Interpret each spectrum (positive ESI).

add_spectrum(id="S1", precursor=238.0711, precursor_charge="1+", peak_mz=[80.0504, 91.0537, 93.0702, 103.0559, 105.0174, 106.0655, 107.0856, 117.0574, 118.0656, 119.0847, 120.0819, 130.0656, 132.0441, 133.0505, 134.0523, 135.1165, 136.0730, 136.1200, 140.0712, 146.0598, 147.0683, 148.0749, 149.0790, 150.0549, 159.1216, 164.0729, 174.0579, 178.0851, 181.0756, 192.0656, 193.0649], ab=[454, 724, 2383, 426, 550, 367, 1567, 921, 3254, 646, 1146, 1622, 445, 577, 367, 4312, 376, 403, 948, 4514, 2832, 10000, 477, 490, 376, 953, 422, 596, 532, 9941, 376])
C11H12NO5+; most likely C11H11NO5 as [M+H]+. No structure assigned. It comes off at 3.6 min.
Peak assignments: m/z 192.0656 C10H10NO3+ loss of CH2O2; m/z 150.0549 C8H8NO2+ loss of C3H4O3; m/z 148.0749 C9H10NO+ loss of C2H2O4; m/z 147.0683 C9H9NO+•; m/z 146.0598 C9H8NO+ loss of C2H4O4; m/z 140.0712 C7H10NO2+ loss of C4H2O3; m/z 132.0441 C8H6NO+; m/z 130.0656 C9H8N+; m/z 119.0847 C9H11+; m/z 118.0656 C8H8N+; m/z 107.0856 C8H11+; m/z 105.0174 C3H5O4+; m/z 93.0702 C7H9+; m/z 91.0537 C7H7+; m/z 80.0504 C5H6N+

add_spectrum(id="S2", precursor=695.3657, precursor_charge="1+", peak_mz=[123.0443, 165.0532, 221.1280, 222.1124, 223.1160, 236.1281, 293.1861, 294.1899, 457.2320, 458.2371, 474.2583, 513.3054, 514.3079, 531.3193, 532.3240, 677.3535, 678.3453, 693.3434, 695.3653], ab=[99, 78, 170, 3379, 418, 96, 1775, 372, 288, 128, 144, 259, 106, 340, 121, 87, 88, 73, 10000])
C37H51N4O9+; most likely C37H50N4O9 as [M+H]+. No structure assigned. Likely class: Phenols. It comes off at 3.7 min.
Ranked candidates for C37H50N4O9 [M+H]+: NCCCN(CCCCN(CCCNC(=O)CCc1ccc(O)c(O)c1)C(=O)CCc1ccc(O)c(O)c1)C(=O)CCc1ccc(O)c(O)c1 0.19; O=C(CCc1ccc(O)c(O)c1)NCCCNCCCCN(CCCNC(=O)CCc1ccc(O)c(O)c1)C(=O)CCc1ccc(O)c(O)c1 (in silico) 0.19; other 0.62
Peak assignments: m/z 695.3653 C37H51N4O9+ precursor; m/z 474.2583 C25H36N3O6+; m/z 457.2320 C25H33N2O6+; m/z 293.1861 C16H25N2O3+; m/z 222.1124 C12H16NO3+; m/z 221.1280 C12H17N2O2+

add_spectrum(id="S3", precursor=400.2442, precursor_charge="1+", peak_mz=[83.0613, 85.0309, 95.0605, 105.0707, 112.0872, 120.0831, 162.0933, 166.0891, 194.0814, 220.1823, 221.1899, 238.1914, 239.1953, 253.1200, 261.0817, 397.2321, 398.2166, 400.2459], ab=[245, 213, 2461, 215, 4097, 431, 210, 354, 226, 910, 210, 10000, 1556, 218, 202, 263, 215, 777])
C19H34N3O6+; most likely C19H33N3O6 as [M+H]+. No structure assigned. It comes off at 3.9 min.
Ranked candidates for C19H33N3O6 [M+H]+: CCCCCCCC(=O)NCCc1cncn1C1OC(CO)C(O)C(O)C1O (in silico) 0.18; other 0.82
Peak assignments: m/z 400.2459 C19H34N3O6+ precursor; m/z 238.1914 C13H24N3O+; m/z 112.0872 C5H10N3+; m/z 95.0605 C5H7N2+

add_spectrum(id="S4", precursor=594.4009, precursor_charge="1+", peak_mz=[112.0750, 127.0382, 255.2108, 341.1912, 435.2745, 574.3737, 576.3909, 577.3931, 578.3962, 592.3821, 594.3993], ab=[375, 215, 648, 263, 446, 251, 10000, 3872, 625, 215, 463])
C33H56NO8+; most likely C33H55NO8 as [M+H]+. No structure assigned. Likely class: Steroids and steroid derivatives. It comes off at 4.1 min.
Ranked candidates for C33H55NO8 [M+H]+: CC1CNC2(OC3CC4C5CCC6CC(OC7OC(CO)C(O)C(O)C7O)CCC6(C)C5CCC4(C)C3C2C)C(O)C1 (in silico) 0.18; other 0.82
Peak assignments: m/z 594.3993 C33H56NO8+ precursor; m/z 576.3909 C33H54NO7+ loss of H2O; m/z 435.2745 C25H39O6+; m/z 255.2108 C19H27+

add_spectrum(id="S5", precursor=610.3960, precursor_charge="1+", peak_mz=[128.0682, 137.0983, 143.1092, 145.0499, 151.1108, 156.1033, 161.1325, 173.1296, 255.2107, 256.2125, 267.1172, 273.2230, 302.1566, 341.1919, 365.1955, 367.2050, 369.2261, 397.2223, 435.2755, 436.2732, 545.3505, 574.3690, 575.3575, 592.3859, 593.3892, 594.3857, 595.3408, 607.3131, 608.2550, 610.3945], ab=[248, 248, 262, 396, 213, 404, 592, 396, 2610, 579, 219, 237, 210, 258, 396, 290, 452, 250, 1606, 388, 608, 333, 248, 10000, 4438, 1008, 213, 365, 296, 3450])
C33H56NO9+; most likely C33H55NO9 as [M+H]+. No structure assigned. Likely class: Steroids and steroid derivatives. It comes off at 4.1 min.
Ranked candidates for C33H55NO9 [M+H]+: CC1C2C(CC3C4CCC5CC(OC6OC(CO)C(O)C(O)C6O)CCC5(C)C4CCC32C)OC12NCC(CO)CC2O (in silico) 0.18; other 0.82
Peak assignments: m/z 610.3945 C33H56NO9+ precursor; m/z 592.3859 C33H54NO8+ loss of H2O; m/z 435.2755 C25H39O6+; m/z 369.2261 C20H33O6+; m/z 255.2107 C19H27+; m/z 161.1325 C12H17+

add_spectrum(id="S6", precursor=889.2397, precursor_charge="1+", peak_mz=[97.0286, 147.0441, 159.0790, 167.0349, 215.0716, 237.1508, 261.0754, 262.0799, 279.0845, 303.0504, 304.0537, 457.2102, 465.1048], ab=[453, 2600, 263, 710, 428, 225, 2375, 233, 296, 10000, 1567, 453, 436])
Composition C41H45O22+; not identified further. Likely class: Flavonoids. It comes off at 4.1 min.
Peak assignments: m/z 465.1048 C21H21O12+; m/z 303.0504 C15H11O7+; m/z 261.0754 C14H13O5+; m/z 147.0441 C9H7O2+; m/z 97.0286 C5H5O2+

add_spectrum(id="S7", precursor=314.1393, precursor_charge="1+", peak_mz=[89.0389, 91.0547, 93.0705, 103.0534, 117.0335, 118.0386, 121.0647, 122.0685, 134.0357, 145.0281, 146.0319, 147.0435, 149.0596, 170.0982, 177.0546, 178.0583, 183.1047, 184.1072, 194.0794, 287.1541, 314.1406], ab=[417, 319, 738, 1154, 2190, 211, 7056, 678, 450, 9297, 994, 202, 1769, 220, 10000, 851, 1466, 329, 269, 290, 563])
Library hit: feruloyltyramine; C18H19NO4; [M+H]+; c1cc(O)c(OC)cc1C=CC(=O)NCCc1ccc(O)cc1. No standard was run, so an isomer is possible. Class: Benzenoids > Phenols. It comes off at 4.4 min.
Peak assignments: m/z 314.1406 C18H20NO4+ precursor; m/z 177.0546 C10H9O3+ feruloyl acylium; m/z 149.0596 C9H9O2+; m/z 145.0281 C9H5O2+; m/z 121.0647 C8H9O+; m/z 117.0335 C8H5O+; m/z 103.0534 C8H7+; m/z 93.0705 C7H9+; m/z 91.0547 C7H7+ benzyl/tropylium; m/z 89.0389 C7H5+

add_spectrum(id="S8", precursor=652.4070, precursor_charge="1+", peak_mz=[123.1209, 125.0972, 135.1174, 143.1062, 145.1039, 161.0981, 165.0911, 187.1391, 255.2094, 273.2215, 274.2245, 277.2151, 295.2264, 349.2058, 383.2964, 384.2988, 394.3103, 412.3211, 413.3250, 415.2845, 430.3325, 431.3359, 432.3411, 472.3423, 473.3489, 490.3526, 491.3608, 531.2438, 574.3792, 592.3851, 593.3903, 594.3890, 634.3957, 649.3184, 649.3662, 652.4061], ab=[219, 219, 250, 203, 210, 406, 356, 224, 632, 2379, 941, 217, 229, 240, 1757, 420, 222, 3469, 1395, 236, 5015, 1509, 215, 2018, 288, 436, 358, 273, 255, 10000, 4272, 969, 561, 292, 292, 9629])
C35H58NO10+; most likely C35H57NO10 as [M+H]+. No structure assigned. Likely class: Steroids and steroid derivatives. It comes off at 4.8 min.
Ranked candidates for C35H57NO10 [M+H]+: CC(=O)OC1CC(CO)CNC12OC1CC3C4CCC5CC(OC6OC(CO)C(O)C(O)C6O)CCC5(C)C4CCC3(C)C1C2C (in silico) 0.15; other 0.85
Peak assignments: m/z 652.4061 C35H58NO10+ precursor; m/z 634.3957 C35H56NO9+ loss of H2O; m/z 592.3851 C33H54NO8+ loss of C2H4O2; m/z 490.3526 C29H48NO5+; m/z 472.3423 C29H46NO4+; m/z 430.3325 C27H44NO3+; m/z 412.3211 C27H42NO2+; m/z 273.2215 C19H29O+; m/z 255.2094 C19H27+

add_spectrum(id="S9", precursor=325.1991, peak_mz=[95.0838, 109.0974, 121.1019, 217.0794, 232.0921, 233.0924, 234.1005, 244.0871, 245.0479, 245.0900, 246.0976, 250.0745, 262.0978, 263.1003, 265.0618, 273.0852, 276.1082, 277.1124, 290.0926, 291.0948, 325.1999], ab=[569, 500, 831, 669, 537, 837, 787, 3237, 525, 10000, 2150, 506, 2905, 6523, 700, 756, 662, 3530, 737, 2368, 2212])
No confident match or formula. It comes off at 5.1 min.

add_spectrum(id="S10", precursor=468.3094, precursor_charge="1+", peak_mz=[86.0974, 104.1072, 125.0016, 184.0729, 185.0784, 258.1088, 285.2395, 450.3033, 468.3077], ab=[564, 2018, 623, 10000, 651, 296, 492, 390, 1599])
LPC 14:0, C22H46NO7P, [M+H]+; lysophosphatidylcholine by its class-specific fragments. Branching and the place of the chain on the backbone are not determined. It comes off at 6.4 min.
Peak assignments: m/z 468.3077 C22H47NO7P+ precursor; m/z 184.0729 C5H15NO4P+; m/z 104.1072 C5H14NO+

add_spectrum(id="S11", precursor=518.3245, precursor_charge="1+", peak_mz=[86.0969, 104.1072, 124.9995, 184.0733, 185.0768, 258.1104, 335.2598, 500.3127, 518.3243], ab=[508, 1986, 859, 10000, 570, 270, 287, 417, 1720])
Fragments are those of a lysophosphatidylcholine. Mass fits LPC 18:3, C26H48NO7P, as [M+H]+. It comes off at 6.5 min.
Peak assignments: m/z 518.3243 C26H49NO7P+ precursor; m/z 500.3127 C26H47NO6P+ loss of H2O; m/z 184.0733 C5H15NO4P+; m/z 124.9995 C2H6O4P+; m/z 104.1072 C5H14NO+; m/z 86.0969 C5H12N+

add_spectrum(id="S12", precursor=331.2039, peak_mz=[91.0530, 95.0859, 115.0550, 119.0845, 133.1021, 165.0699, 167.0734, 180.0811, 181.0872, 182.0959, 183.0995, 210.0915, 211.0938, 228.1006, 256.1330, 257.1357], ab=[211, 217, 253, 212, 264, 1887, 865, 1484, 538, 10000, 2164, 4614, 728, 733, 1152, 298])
Not annotated. It comes off at 6.6 min.

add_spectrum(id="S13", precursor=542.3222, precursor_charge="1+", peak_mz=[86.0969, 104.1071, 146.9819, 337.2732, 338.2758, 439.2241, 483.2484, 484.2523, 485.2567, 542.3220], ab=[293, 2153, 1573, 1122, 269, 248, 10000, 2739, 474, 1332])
C26H50NNaO7P+; most likely C26H50NO7P as [M+Na]+. No structure assigned. Likely class: Glycerophospholipids. It comes off at 6.8 min.
Peak assignments: m/z 542.3220 C26H50NNaO7P+ precursor; m/z 483.2484 C23H41NaO7P+ loss of C3H9N; m/z 337.2732 C21H37O3+; m/z 146.9819 C2H5NaO4P+; m/z 104.1071 C5H14NO+

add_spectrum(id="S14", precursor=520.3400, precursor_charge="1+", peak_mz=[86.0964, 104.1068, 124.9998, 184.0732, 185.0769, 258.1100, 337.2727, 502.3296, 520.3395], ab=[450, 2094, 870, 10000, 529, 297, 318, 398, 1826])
LPC 18:2, C26H50NO7P, [M+H]+; lysophosphatidylcholine by its class-specific fragments. The chain is known only by its carbons and double bonds. It comes off at 6.8 min.
Peak assignments: m/z 520.3395 C26H51NO7P+ precursor; m/z 184.0732 C5H15NO4P+; m/z 124.9998 C2H6O4P+; m/z 104.1068 C5H14NO+; m/z 86.0964 C5H12N+

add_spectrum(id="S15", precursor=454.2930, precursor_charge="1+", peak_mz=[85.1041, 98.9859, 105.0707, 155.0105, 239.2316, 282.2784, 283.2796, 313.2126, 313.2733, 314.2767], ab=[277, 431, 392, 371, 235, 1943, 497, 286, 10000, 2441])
lysophosphatidylethanolamine; LPE 16:0; C21H44NO7P; [M+H]+. It comes off at 6.9 min.
Peak assignments: m/z 313.2733 C19H37O3+; m/z 282.2784 C18H36NO+

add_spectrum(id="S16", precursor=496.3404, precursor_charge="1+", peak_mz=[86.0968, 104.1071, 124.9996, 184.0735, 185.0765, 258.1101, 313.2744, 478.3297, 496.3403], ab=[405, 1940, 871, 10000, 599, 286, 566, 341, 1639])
Fragments are those of a lysophosphatidylcholine. Mass fits LPC 16:0, C24H50NO7P, as [M+H]+. It comes off at 7.0 min.
Peak assignments: m/z 496.3403 C24H51NO7P+ precursor; m/z 313.2744 C19H37O3+; m/z 184.0735 C5H15NO4P+; m/z 124.9996 C2H6O4P+; m/z 104.1071 C5H14NO+; m/z 86.0968 C5H12N+

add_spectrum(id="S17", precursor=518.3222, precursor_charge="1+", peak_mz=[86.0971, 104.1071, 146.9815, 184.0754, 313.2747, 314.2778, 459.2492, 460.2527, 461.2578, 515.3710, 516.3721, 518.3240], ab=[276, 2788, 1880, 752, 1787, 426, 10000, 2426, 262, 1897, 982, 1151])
C24H50NO7P, [M+Na]+: LPC 16:0 or an isomer (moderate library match). The spectrum gives chain length, not branching or attachment site. Class: lysophosphatidylcholine. It comes off at 7.0 min.
Peak assignments: m/z 518.3240 C24H50NNaO7P+ precursor; m/z 459.2492 C21H41NaO7P+ loss of C3H9N; m/z 313.2747 C19H37O3+; m/z 146.9815 C2H5NaO4P+; m/z 104.1071 C5H14NO+; m/z 86.0971 C5H12N+

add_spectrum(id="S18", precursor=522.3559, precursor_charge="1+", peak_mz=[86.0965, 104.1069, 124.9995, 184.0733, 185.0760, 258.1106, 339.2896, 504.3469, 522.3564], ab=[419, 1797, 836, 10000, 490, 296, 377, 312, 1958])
[M+H]+ of LPC 18:1, C26H52NO7P (rule-based lipid annotation). Double-bond position and branching are not determined. It comes off at 7.2 min.
Peak assignments: m/z 522.3564 C26H53NO7P+ precursor; m/z 184.0733 C5H15NO4P+; m/z 124.9995 C2H6O4P+; m/z 104.1069 C5H14NO+; m/z 86.0965 C5H12N+

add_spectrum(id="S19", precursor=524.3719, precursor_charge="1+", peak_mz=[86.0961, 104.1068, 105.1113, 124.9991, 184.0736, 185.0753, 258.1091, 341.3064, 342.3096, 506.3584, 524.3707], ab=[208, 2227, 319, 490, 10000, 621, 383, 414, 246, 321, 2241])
Fragments are those of a lysophosphatidylcholine. Mass fits LPC 18:0, C26H54NO7P, as [M+H]+. The spectrum gives chain length, not branching or attachment site. It comes off at 7.6 min.
Peak assignments: m/z 524.3707 C26H55NO7P+ precursor; m/z 341.3064 C21H41O3+; m/z 184.0736 C5H15NO4P+; m/z 124.9991 C2H6O4P+; m/z 104.1068 C5H14NO+

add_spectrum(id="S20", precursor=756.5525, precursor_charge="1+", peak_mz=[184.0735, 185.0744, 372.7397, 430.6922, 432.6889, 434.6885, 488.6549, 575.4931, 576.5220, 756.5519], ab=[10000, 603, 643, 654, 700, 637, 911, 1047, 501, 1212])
Level 3: PC 34:3 | C42H78NO8P | [M+H]+. Sum composition; the individual chains are not resolved. It comes off at 7.8 min.
Peak assignments: m/z 756.5519 C42H79NO8P+ precursor; m/z 184.0735 C5H15NO4P+

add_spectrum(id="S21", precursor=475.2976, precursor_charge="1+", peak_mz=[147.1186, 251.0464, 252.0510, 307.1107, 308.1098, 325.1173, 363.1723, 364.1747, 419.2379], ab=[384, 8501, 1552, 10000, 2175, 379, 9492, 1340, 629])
C28H44O4P+; most likely C28H43O4P as [M+H]+. No structure assigned. Likely class: Organic phosphoric acids and derivatives. It comes off at 8.1 min.
Ranked candidates for C28H43O4P [M+H]+: bis(2,4-ditert-butylphenyl) hydrogen phosphate, CC(C)(C)c1ccc(OP(=O)(O)Oc2ccc(C(C)(C)C)cc2C(C)(C)C)c(C(C)(C)C)c1 0.30; bis(2,6-ditert-butylphenyl) hydrogen phosphate, CC(C)(C)c1cccc(C(C)(C)C)c1OP(=O)(O)Oc1c(C(C)(C)C)cccc1C(C)(C)C 0.07; CC(C)(C)CC(C)(C)c1ccc(OP(=O)(O)Oc2ccc(C(C)(C)CC(C)(C)C)cc2)cc1 0.04; bis(3,5-ditert-butylphenyl) hydrogen phosphate, CC(C)(C)c1cc(OP(=O)(O)Oc2cc(C(C)(C)C)cc(C(C)(C)C)c2)cc(C(C)(C)C)c1 0.03; other 0.56
Peak assignments: m/z 363.1723 C20H28O4P+; m/z 307.1107 C16H20O4P+; m/z 251.0464 C12H12O4P+

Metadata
Source given for the study: food metagenome
Acquired on: maXis
Study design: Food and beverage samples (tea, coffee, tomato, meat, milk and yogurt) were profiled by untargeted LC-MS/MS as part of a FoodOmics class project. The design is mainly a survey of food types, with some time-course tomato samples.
Sample metadata: material: tomato; extract: ethanol; method: C18 reversed-phase UHPLC, maXis Impact, positive mode
Data set: Sytem wide MS class 2018 FoodOmics - Full
